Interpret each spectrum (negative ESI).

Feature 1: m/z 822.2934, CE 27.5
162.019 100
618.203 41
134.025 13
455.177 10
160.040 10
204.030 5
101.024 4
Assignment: No annotation.

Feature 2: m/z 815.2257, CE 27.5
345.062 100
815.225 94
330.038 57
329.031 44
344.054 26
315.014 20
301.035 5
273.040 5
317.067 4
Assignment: C35H43O22-; most likely C35H44O22 as [M-H]-. No structure assigned. Estimated probability 0.95.
Peaks: 273.040: C14H9O6-; 301.035: C15H9O7-; 317.067: C16H13O7-; 329.031: C16H9O8-; 330.038: C16H10O8-•; 344.054: C17H12O8-•; 345.062: C17H13O8-; 815.225: C35H43O22- precursor

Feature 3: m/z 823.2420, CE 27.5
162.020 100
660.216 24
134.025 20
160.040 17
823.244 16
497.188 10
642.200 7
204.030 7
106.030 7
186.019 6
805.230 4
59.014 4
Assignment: Not annotated.

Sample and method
Source given for the study: Oryza sativa
Instrument: Q Exactive
Study: Reference metabolome of Oryza sativa, several tissues, redundant spectra removed
